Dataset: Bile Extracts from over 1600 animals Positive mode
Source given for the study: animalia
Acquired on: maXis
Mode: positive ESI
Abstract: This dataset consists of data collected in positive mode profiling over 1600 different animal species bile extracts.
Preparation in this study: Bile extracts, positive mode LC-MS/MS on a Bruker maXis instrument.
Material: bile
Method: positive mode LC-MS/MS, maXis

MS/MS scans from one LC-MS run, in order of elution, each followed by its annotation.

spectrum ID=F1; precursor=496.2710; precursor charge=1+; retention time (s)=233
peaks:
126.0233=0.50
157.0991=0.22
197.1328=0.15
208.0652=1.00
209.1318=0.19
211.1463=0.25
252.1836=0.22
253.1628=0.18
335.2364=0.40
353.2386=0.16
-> Ion formula C26H42NO6S+; adduct and structure open. Class: Steroids and steroid derivatives. Confidence 0.98.
Candidates, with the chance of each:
- CC(CCC(=O)NCCS(=O)(=O)O)C1C(O)CC2C3C(O)CC4CC(=O)CCC4(C)C3CCC21C as [M+H-H2O]+ (in silico) 6%
- CC(CCC(=O)NCCS(=O)(=O)O)C1CC=C2C3=C(CC(O)C21C)C1(C)CCC(O)CC1CC3 as [M+H]+ (in silico) 6%
- none of these 88%
Peak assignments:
- m/z 353.2386 C17H37O5S+
- m/z 335.2364 C24H31O+
- m/z 253.1628 C15H25OS+
- m/z 252.1836 C11H26NO5+
- m/z 209.1318 C16H17+
- m/z 208.0652 C7H14NO4S+
- m/z 197.1328 C15H17+
- m/z 126.0233 C2H8NO3S+

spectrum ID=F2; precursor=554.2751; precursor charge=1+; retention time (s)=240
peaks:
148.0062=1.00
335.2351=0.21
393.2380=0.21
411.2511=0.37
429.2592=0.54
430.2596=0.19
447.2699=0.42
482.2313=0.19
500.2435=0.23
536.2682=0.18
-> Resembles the [M+Na]+ spectrum of a known compound (CC(CCC(=O)NCCS(=O)(=O)O)C1C(O)CC2C3C(O)CC4CC(O)CCC4(C)C3CCC21C, m/z 538.2809); the precursor differs by +O. 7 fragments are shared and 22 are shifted. Ion C26H45NNaO8S+, neutral C26H45NO8S. The formula is firmer than the structure.
Peak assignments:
- m/z 536.2682 C26H43NNaO7S+ (loss of H2O)
- m/z 447.2699 C24H40NaO6+
- m/z 429.2592 C24H38NaO5+
- m/z 148.0062 C4H6NO3S+

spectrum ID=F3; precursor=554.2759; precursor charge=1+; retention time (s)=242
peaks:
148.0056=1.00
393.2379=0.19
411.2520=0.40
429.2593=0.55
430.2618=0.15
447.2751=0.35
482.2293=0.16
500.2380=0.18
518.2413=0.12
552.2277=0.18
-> Likely formula C26H45NO8S ([M+Na]+, ion C26H45NNaO8S+). Class: Steroids and steroid derivatives. Confidence 0.94.
Peak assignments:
- m/z 429.2593 C24H38NaO5+
